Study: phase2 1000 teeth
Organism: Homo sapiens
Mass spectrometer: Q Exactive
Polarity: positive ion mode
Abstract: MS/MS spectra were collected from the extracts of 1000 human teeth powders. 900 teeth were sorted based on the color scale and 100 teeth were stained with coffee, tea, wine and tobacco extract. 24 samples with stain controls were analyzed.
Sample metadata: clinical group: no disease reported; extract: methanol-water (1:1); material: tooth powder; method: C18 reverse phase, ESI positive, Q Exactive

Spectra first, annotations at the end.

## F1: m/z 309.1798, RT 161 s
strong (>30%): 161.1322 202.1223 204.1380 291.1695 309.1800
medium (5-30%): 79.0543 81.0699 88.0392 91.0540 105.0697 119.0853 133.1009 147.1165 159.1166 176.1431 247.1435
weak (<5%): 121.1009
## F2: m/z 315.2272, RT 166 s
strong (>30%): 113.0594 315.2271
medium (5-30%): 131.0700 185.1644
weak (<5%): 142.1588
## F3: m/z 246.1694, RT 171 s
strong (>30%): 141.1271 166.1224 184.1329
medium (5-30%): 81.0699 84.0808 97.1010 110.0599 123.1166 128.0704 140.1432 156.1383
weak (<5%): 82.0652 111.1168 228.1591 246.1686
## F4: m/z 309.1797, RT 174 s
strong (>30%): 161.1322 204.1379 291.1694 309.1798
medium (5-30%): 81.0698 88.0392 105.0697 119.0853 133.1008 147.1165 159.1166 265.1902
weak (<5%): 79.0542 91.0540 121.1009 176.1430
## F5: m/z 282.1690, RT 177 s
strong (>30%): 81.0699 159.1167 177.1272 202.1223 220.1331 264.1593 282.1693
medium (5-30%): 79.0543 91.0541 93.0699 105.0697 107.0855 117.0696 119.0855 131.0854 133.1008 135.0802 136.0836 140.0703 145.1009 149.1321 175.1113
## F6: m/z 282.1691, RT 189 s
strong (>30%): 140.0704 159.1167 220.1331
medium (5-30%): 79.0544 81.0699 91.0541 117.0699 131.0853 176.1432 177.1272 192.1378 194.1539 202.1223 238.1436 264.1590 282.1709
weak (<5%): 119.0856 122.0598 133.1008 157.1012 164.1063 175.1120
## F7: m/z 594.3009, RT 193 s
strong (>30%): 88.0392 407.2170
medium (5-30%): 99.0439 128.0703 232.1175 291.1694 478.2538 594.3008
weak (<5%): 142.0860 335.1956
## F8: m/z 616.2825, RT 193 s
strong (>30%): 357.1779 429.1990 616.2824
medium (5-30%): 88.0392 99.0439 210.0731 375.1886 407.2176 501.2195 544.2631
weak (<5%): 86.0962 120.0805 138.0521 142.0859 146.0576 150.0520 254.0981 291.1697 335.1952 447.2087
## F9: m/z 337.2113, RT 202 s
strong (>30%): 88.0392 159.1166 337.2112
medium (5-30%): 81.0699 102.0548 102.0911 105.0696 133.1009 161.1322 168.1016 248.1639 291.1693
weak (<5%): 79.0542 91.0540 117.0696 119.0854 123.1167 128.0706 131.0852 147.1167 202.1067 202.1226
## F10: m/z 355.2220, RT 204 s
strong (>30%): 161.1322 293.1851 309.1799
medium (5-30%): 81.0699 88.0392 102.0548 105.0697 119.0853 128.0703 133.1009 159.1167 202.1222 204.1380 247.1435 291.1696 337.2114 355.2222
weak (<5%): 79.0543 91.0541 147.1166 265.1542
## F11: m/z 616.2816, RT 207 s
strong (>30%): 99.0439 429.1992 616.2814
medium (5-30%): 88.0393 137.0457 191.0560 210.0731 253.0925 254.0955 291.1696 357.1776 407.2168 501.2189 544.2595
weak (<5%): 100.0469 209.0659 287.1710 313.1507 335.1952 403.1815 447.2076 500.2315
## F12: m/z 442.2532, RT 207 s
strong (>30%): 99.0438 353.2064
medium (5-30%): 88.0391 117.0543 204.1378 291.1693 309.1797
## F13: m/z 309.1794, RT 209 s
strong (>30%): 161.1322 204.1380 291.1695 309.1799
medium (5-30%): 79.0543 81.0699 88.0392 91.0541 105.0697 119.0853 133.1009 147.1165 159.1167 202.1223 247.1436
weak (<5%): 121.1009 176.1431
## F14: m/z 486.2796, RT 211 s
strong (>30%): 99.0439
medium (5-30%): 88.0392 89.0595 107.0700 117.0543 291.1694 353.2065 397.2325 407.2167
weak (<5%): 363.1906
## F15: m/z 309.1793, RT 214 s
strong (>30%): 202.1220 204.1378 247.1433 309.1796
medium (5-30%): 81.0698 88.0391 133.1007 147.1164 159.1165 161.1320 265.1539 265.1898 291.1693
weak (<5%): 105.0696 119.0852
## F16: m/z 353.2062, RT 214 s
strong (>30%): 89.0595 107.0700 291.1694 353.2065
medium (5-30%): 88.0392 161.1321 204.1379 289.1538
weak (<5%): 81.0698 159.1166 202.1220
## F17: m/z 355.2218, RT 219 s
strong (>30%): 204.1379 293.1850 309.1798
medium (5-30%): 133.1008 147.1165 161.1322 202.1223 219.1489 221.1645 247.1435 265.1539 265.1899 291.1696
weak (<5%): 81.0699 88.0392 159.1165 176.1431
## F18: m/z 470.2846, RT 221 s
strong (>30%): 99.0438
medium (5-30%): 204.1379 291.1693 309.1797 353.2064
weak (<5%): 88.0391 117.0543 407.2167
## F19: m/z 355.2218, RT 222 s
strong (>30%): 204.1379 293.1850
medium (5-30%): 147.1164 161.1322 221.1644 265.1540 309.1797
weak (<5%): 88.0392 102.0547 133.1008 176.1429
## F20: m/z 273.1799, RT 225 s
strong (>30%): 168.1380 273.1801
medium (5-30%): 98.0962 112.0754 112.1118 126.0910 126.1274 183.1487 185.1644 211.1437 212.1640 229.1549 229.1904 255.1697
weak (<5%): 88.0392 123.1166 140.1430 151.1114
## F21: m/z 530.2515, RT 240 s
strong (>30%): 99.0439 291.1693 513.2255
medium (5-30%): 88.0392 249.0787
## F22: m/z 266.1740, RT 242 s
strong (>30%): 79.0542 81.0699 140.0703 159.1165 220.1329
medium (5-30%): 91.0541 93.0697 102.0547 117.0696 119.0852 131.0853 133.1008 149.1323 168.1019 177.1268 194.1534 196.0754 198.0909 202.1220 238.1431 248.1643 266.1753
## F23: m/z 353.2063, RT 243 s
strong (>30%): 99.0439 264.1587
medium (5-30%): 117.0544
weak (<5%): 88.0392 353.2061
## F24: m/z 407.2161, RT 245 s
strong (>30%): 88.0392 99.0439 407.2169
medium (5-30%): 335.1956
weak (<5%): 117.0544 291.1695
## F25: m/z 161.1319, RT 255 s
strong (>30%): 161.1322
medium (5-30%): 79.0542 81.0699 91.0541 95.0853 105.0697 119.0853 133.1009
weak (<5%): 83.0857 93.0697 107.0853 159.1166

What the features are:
F1 (309.1798): Level 4: C16H25N2O4+.
Peak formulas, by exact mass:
309.1800 C16H25N2O4+ (precursor)
291.1695 C16H23N2O3+
247.1435 C14H19N2O2+
204.1380 C13H18NO+
202.1223 C13H16NO+
176.1431 C12H18N+
161.1322 C12H17+
159.1166 C12H15+
147.1165 C11H15+
133.1009 C10H13+
119.0853 C9H11+
105.0697 C8H9+
91.0540 C7H7+
88.0392 C3H6NO2+
81.0699 C6H9+
79.0543 C6H7+
F2 (315.2272): The ion is C16H31N2O4+.
Peak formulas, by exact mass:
315.2271 C16H31N2O4+ (precursor)
185.1644 C10H21N2O+
142.1588 C9H20N+
131.0700 C6H11O3+
113.0594 C6H9O2+
F3 (246.1694): The ion is C12H24NO4+.
Peak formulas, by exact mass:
246.1686 C12H24NO4+ (precursor)
228.1591 C12H22NO3+
184.1329 C10H18NO2+
166.1224 C10H16NO+
156.1383 C9H18NO+
141.1271 C9H17O+
140.1432 C9H18N+
128.0704 C6H10NO2+
123.1166 C9H15+
110.0599 C6H8NO+
97.1010 C7H13+
84.0808 C5H10N+
82.0652 C5H8N+
81.0699 C6H9+
F4 (309.1797): The ion is best explained as C16H25N2O4+.
Peak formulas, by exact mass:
309.1798 C16H25N2O4+ (precursor)
291.1694 C16H23N2O3+
265.1902 C15H25N2O2+
204.1379 C13H18NO+
161.1322 C12H17+
159.1166 C12H15+
147.1165 C11H15+
133.1008 C10H13+
119.0853 C9H11+
105.0697 C8H9+
91.0540 C7H7+
88.0392 C3H6NO2+
81.0698 C6H9+
79.0542 C6H7+
F5 (282.1690): The ion is C15H24NO4+.
Peak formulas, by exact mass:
282.1693 C15H24NO4+ (precursor)
264.1593 C15H22NO3+
220.1331 C13H18NO2+
202.1223 C13H16NO+
177.1272 C12H17O+
175.1113 C12H15O+
159.1167 C12H15+
149.1321 C11H17+
145.1009 C11H13+
140.0703 C7H10NO2+
135.0802 C9H11O+
133.1008 C10H13+
131.0854 C10H11+
119.0855 C9H11+
117.0696 C9H9+
107.0855 C8H11+
105.0697 C8H9+
93.0699 C7H9+
91.0541 C7H7+
81.0699 C6H9+
79.0543 C6H7+
F6 (282.1691): The ion is C15H24NO4+.
Peak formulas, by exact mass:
282.1709 C15H24NO4+ (precursor)
264.1590 C15H22NO3+
238.1436 C13H20NO3+
220.1331 C13H18NO2+
202.1223 C13H16NO+
194.1539 C12H20NO+
192.1378 C12H18NO+
177.1272 C12H17O+
176.1432 C12H18N+
175.1120 C12H15O+
164.1063 C10H14NO+
159.1167 C12H15+
157.1012 C12H13+
140.0704 C7H10NO2+
133.1008 C10H13+
131.0853 C10H11+
122.0598 C7H8NO+
119.0856 C9H11+
117.0699 C9H9+
91.0541 C7H7+
81.0699 C6H9+
79.0544 C6H7+
F7 (594.3009): C29H44N3O10+; most likely C29H43N3O10 as [M+H]+. No structure assigned. Likely class: Carboxylic acids and derivatives. Another ion of the same compound would help confirm this.
Peak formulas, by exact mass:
594.3008 C29H44N3O10+ (precursor)
478.2538 C24H36N3O7+
407.2170 C21H31N2O6+
335.1956 C18H27N2O4+
291.1694 C16H23N2O3+
232.1175 C10H18NO5+
142.0860 C7H12NO2+
128.0703 C6H10NO2+
99.0439 C5H7O2+
88.0392 C3H6NO2+
F8 (616.2825): C29H43N3NaO10+; most likely C29H43N3O10 as [M+Na]+. No structure assigned. Likely class: Carboxylic acids and derivatives.
Peak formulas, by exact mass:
616.2824 C29H43N3NaO10+ (precursor)
501.2195 C24H34N2NaO8+
447.2087 C21H32N2NaO7+
429.1990 C21H30N2NaO6+
375.1886 C18H28N2NaO5+
357.1779 C18H26N2NaO4+
335.1952 C18H27N2O4+
291.1697 C16H23N2O3+
210.0731 C8H13NNaO4+
150.0520 C6H9NNaO2+
146.0576 C7H9NNaO+
142.0859 C7H12NO2+
138.0521 C5H9NNaO2+
120.0805 C8H10N+
99.0439 C5H7O2+
88.0392 C3H6NO2+
F9 (337.2113): The ion is C18H29N2O4+.
Peak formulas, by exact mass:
337.2112 C18H29N2O4+ (precursor)
291.1693 C16H23N2O3+
248.1639 C15H22NO2+
202.1226 C13H16NO+
202.1067 C9H16NO4+
168.1016 C9H14NO2+
161.1322 C12H17+
159.1166 C12H15+
133.1009 C10H13+
131.0852 C10H11+
128.0706 C6H10NO2+
123.1167 C9H15+
119.0854 C9H11+
105.0696 C8H9+
102.0911 C5H12NO+
102.0548 C4H8NO2+
91.0540 C7H7+
88.0392 C3H6NO2+
81.0699 C6H9+
F10 (355.2220): The ion is C18H31N2O5+.
Peak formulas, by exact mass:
355.2222 C18H31N2O5+ (precursor)
337.2114 C18H29N2O4+
309.1799 C16H25N2O4+
293.1851 C16H25N2O3+
291.1696 C16H23N2O3+
265.1542 C14H21N2O3+
204.1380 C13H18NO+
161.1322 C12H17+
159.1167 C12H15+
147.1166 C11H15+
133.1009 C10H13+
128.0703 C6H10NO2+
119.0853 C9H11+
105.0697 C8H9+
102.0548 C4H8NO2+
88.0392 C3H6NO2+
81.0699 C6H9+
F11 (616.2816): C29H43N3NaO10+; most likely C29H43N3O10 as [M+Na]+. No structure assigned. Likely class: Carboxylic acids and derivatives.
Peak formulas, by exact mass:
616.2814 C29H43N3NaO10+ (precursor)
544.2595 C26H39N3NaO8+
501.2189 C24H34N2NaO8+
447.2076 C21H32N2NaO7+
403.1815 C19H28N2NaO6+
357.1776 C18H26N2NaO4+
335.1952 C18H27N2O4+
313.1507 C16H22N2NaO3+
291.1696 C16H23N2O3+
254.0955 C19H12N+
210.0731 C8H13NNaO4+
209.0659 C7H13O7+
99.0439 C5H7O2+
88.0393 C3H6NO2+
F12 (442.2532): C21H36N3O7+; most likely C21H32N2O7 as [M+NH4]+. No structure assigned. Likely class: Carboxylic acids and derivatives.
Peak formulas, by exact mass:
353.2064 C18H29N2O5+
309.1797 C16H25N2O4+
291.1693 C16H23N2O3+
204.1378 C13H18NO+
117.0543 C5H9O3+
99.0438 C5H7O2+
88.0391 C3H6NO2+
F13 (309.1794): Formula only (level 4): ion C16H25N2O4+; adduct uncertain. Possibly an in-source product of F12.
Peak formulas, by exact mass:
309.1799 C16H25N2O4+ (precursor)
291.1695 C16H23N2O3+
247.1436 C14H19N2O2+
204.1380 C13H18NO+
202.1223 C13H16NO+
176.1431 C12H18N+
161.1322 C12H17+
159.1167 C12H15+
147.1165 C11H15+
133.1009 C10H13+
119.0853 C9H11+
105.0697 C8H9+
91.0541 C7H7+
88.0392 C3H6NO2+
81.0699 C6H9+
79.0543 C6H7+
F14 (486.2796): C23H40N3O8+; most likely C23H36N2O8 as [M+NH4]+. No structure assigned. Likely class: Carboxylic acids and derivatives.
Peak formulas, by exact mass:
407.2167 C21H31N2O6+
397.2325 C20H33N2O6+
353.2065 C18H29N2O5+
291.1694 C16H23N2O3+
117.0543 C5H9O3+
107.0700 C4H11O3+
99.0439 C5H7O2+
89.0595 C4H9O2+
88.0392 C3H6NO2+
F15 (309.1793): Tentative composition C16H25N2O4+. Another ion of the same compound would help confirm this.
Peak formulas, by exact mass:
309.1796 C16H25N2O4+ (precursor)
291.1693 C16H23N2O3+
265.1898 C15H25N2O2+
265.1539 C14H21N2O3+
247.1433 C14H19N2O2+
204.1378 C13H18NO+
202.1220 C13H16NO+
161.1320 C12H17+
159.1165 C12H15+
147.1164 C11H15+
133.1007 C10H13+
119.0852 C9H11+
88.0391 C3H6NO2+
81.0698 C6H9+
F16 (353.2062): The ion is C18H29N2O5+.
Peak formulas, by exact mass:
353.2065 C18H29N2O5+ (precursor)
291.1694 C16H23N2O3+
289.1538 C16H21N2O3+
204.1379 C13H18NO+
202.1220 C13H16NO+
161.1321 C12H17+
159.1166 C12H15+
107.0700 C4H11O3+
88.0392 C3H6NO2+
F17 (355.2218): The ion is C18H31N2O5+.
Peak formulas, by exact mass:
309.1798 C16H25N2O4+
293.1850 C16H25N2O3+
291.1696 C16H23N2O3+
265.1899 C15H25N2O2+
265.1539 C14H21N2O3+
221.1645 C13H21N2O+
219.1489 C13H19N2O+
204.1379 C13H18NO+
161.1322 C12H17+
147.1165 C11H15+
133.1008 C10H13+
88.0392 C3H6NO2+
F18 (470.2846): C23H40N3O7+; most likely C23H36N2O7 as [M+NH4]+. No structure assigned. Likely class: Carboxylic acids and derivatives.
Peak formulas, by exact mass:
353.2064 C18H29N2O5+
309.1797 C16H25N2O4+
291.1693 C16H23N2O3+
204.1379 C13H18NO+
99.0438 C5H7O2+
F19 (355.2218): C18H31N2O5+; most likely C18H30N2O5 as [M+H]+. No structure assigned.
Peak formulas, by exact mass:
309.1797 C16H25N2O4+
293.1850 C16H25N2O3+
265.1540 C14H21N2O3+
221.1644 C13H21N2O+
204.1379 C13H18NO+
161.1322 C12H17+
147.1164 C11H15+
133.1008 C10H13+
F20 (273.1799): C13H25N2O4+; most likely C13H24N2O4 as [M+H]+. No structure assigned.
Peak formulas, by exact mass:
273.1801 C13H25N2O4+ (precursor)
255.1697 C13H23N2O3+
229.1904 C12H25N2O2+
229.1549 C11H21N2O3+
212.1640 C12H22NO2+
211.1437 C11H19N2O2+
185.1644 C10H21N2O+
183.1487 C10H19N2O+
168.1380 C10H18NO+
151.1114 C10H15O+
140.1430 C9H18N+
126.1274 C8H16N+
126.0910 C7H12NO+
112.1118 C7H14N+
112.0754 C6H10NO+
98.0962 C6H12N+
F21 (530.2515): Precursor ion composition C24H40N3O8S+; no structure assigned.
Peak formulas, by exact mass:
513.2255 C24H37N2O8S+
291.1693 C16H23N2O3+
249.0787 C10H17O5S+
99.0439 C5H7O2+
88.0392 C3H6NO2+
F22 (266.1740): The ion is C15H24NO3+.
Peak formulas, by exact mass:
266.1753 C15H24NO3+ (precursor)
248.1643 C15H22NO2+
238.1431 C13H20NO3+
220.1329 C13H18NO2+
202.1220 C13H16NO+
194.1534 C12H20NO+
177.1268 C12H17O+
168.1019 C9H14NO2+
159.1165 C12H15+
149.1323 C11H17+
140.0703 C7H10NO2+
133.1008 C10H13+
131.0853 C10H11+
119.0852 C9H11+
117.0696 C9H9+
102.0547 C4H8NO2+
93.0697 C7H9+
91.0541 C7H7+
81.0699 C6H9+
79.0542 C6H7+
F23 (353.2063): Tentative composition C18H29N2O5+.
Peak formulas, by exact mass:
353.2061 C18H29N2O5+ (precursor)
264.1587 C15H22NO3+
117.0544 C5H9O3+
99.0439 C5H7O2+
F24 (407.2161): C21H31N2O6+; most likely C21H30N2O6 as [M+H]+. No structure assigned.
Peak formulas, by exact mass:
407.2169 C21H31N2O6+ (precursor)
335.1956 C18H27N2O4+
291.1695 C16H23N2O3+
99.0439 C5H7O2+
88.0392 C3H6NO2+
F25 (161.1319): The ion is C12H17+.
Peak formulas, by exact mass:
161.1322 C12H17+ (precursor)
133.1009 C10H13+
119.0853 C9H11+
107.0853 C8H11+
105.0697 C8H9+
95.0853 C7H11+
93.0697 C7H9+
91.0541 C7H7+
81.0699 C6H9+
79.0542 C6H7+
